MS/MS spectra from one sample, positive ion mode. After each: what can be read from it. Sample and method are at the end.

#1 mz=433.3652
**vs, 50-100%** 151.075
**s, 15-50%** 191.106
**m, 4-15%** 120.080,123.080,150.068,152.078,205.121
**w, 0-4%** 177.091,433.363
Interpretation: Fragments: 191.106 C12H15O2+, 151.075 C9H11O2+. Likely formula C28H48O3 ([M+H]+, ion C28H49O3+). Class: Prenol lipids. (p = 0.96). Retention 768 s.
Chance of each structure for C28H48O3 [M+H]+: 13'-Hydroxy-gamma-tocopherol, Cc1c(O)cc2c(c1C)OC(C)(CCCC(C)CCCC(C)CCCC(C)CO)CC2 0.30 | Cc1cc(O)c(C)c2c1OC(C)(CCCC(C)CCCC(C)CCCC(C)CO)CC2 (in silico) 0.04 | other 0.66

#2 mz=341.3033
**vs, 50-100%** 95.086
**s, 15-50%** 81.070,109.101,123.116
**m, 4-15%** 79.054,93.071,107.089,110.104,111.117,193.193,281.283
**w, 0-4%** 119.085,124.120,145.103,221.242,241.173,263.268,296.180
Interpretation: Fragments: 123.116 C9H15+, 111.117 C8H15+, 109.101 C8H13+, 95.086 C7H11+, 81.070 C6H9+, 79.054 C6H7+. Ion formula C21H41O3+; adduct and structure open. (p = 0.99). Retention 688 s.

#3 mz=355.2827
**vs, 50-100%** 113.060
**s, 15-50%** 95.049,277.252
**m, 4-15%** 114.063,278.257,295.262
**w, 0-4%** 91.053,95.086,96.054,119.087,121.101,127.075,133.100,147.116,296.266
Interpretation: Peaks explained: 295.262 C19H35O2+, 277.252 C19H33O+, 113.060 C6H9O2+, 95.049 C6H7O+. Likely formula C21H38O4 ([M+H]+, ion C21H39O4+). (p = 0.96). Retention 675 s.
Chance of each structure for C21H38O4 [M+H]+: Persenone B, CCCCCCCCCCCCCC=CC(=O)CC(O)COC(C)=O 0.38 | [(2R,3R,4R)-2-methyl-5-oxo-4-tetradecyloxolan-3-yl] acetate, CCCCCCCCCCCCCCC1C(=O)OC(C)C1OC(C)=O 0.04 | 7-(2-hydroxytetradecyl)-2,6-dioxabicyclo[3.3.1]nonan-3-one, CCCCCCCCCCCCC(O)CC1CC2CC(CC(=O)O2)O1 0.03 | other 0.55

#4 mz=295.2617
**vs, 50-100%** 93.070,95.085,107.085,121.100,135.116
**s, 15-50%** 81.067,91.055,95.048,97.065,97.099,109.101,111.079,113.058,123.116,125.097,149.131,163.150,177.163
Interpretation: Ion formula C19H35O2+; adduct and structure open. (p = 0.99). Retention 672 s.

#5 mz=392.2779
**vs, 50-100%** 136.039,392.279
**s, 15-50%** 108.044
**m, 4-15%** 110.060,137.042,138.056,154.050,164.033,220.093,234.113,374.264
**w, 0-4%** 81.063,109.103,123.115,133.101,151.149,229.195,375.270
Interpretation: Ion formula C23H38NO4+; adduct and structure open. Class: Benzene and substituted derivatives. (p = 1.00). Retention 678 s.

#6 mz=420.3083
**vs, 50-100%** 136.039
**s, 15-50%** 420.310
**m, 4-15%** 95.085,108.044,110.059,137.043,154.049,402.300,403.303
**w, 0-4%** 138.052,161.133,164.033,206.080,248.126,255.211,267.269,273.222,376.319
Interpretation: Ion formula C25H42NO4+; adduct and structure open. Class: Benzene and substituted derivatives. (p = 1.00). Retention 760 s.

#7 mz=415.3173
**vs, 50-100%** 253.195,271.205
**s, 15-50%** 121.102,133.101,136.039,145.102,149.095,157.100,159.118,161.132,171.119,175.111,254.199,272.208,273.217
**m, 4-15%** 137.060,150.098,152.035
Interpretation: Fragments: 271.205 C19H27O+, 253.195 C19H25+. Tentative: diosgenin (C27H42O3, [M+H]+), CC1CCC2(OC1)OC1CC3C4CC=C5CC(O)CCC5(C)C4CCC3(C)C1C2C, or a close isomer. Compound class: Prenol lipids. Retention 720 s.

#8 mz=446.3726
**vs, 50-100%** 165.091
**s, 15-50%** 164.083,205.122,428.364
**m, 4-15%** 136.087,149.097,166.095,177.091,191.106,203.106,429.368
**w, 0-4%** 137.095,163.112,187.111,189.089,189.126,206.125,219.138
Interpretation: C27H48N3O2+ fits the precursor and fragments; [M+H]+ of C27H47N3O2. Structure not assigned. Retention 792 s.

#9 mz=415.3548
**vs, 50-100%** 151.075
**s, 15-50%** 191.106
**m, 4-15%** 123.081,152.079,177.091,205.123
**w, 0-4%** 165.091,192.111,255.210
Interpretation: Best ion formula, uncertain: C28H47O2+. Class: Prenol lipids. (p = 0.87). Retention 752 s.

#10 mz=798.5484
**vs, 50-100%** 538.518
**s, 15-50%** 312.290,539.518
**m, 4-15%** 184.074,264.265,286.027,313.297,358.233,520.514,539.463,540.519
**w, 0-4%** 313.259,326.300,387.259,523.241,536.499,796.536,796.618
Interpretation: Peaks explained: 539.518 C38H67O+, 538.518 C34H68NO3+, 312.290 C19H38NO2+. Likely formula C40H80NO12P ([M+H]+, ion C40H81NO12P+). Class: Sphingolipids. (p = 0.95). Retention 783 s.

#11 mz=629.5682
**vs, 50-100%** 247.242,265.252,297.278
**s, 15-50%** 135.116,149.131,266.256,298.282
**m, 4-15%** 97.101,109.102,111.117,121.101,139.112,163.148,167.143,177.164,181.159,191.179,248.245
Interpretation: Ion formula C38H77O6+; adduct and structure open. Class: Fatty Acyls. (p = 0.99). Retention 670 s.

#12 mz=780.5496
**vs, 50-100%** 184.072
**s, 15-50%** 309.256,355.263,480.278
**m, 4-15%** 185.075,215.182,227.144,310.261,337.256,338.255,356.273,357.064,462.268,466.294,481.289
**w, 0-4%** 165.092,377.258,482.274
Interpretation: Lipid: PC 36:5 (C44H78NO8P, [M+H]+). Retention 811 s.

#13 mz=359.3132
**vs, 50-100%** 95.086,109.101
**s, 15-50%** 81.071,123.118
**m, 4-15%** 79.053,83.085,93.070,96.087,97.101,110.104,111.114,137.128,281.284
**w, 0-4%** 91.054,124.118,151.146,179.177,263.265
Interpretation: Likely formula C21H42O4 ([M+H]+, ion C21H43O4+). Class: Fatty Acyls. (p = 0.99). Retention 689 s.
Chance of each structure for C21H42O4 [M+H]+: CCCCCCCCCCCCCCCC(O)CC(O)COC(C)=O (in silico) 0.19 | methyl 3,8-dihydroxyicosanoate, CCCCCCCCCCCCC(O)CCCCC(O)CC(=O)OC 0.03 | other 0.78

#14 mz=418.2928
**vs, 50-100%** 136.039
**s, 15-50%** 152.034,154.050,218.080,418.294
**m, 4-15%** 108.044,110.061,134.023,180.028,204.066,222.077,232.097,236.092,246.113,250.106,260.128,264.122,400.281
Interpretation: Ion formula C25H40NO4+; adduct and structure open. Class: Benzene and substituted derivatives. (p = 1.00). Retention 698 s.

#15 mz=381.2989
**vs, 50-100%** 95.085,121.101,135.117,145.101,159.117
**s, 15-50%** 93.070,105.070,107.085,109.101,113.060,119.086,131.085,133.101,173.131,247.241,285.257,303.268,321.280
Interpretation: Ion formula C23H41O4+; adduct and structure open. (p = 0.98). Retention 671 s.

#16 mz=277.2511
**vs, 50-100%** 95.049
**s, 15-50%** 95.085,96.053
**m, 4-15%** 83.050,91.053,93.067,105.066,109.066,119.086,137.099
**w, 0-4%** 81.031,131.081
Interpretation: Fragment formulas: 95.085 C7H11+, 95.049 C6H7O+. Ion formula C19H33O+; adduct and structure open. (p = 0.99). Retention 675 s.
Chance of each structure for C19H32O [M+H]+: 2-pentadec-14-enylfuran, C=CCCCCCCCCCCCCCc1ccco1 0.11 | other 0.89

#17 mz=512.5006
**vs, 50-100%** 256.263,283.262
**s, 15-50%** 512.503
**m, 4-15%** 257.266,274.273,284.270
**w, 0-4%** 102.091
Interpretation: Fragment formulas: 283.262 C18H35O2+, 256.263 C16H34NO+. Ion formula C32H66NO3+; adduct and structure open. Class: Fatty Acyls. (p = 0.94). Retention 743 s.

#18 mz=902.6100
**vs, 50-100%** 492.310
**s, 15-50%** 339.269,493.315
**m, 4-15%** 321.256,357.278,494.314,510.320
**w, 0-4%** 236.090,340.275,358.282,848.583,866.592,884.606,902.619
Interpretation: Not annotated. Retention 825 s.

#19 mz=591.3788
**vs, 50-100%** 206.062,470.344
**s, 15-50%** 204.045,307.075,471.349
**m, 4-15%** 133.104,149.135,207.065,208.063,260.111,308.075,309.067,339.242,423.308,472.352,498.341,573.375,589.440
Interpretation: No annotation. Retention 764 s.

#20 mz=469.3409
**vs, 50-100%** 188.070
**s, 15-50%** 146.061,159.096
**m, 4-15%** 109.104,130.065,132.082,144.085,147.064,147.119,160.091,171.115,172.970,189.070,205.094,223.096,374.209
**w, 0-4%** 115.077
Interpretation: Fragment formulas: 189.070 C15H9+, 188.070 C11H10NO2+. [M+H]+ of FA 18:1 amide of tryptophan, C29H44N2O3; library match, given at the level the spectrum supports. Belongs to N-acyl amide. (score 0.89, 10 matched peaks). Retention 678 s.

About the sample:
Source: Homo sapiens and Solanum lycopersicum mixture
Mass spectrometer: maXis
Extract: 70/30 methanol/water, SPE Oasis HLB
Material: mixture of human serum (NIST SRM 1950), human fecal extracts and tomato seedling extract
Serum percent: 0
Dataset: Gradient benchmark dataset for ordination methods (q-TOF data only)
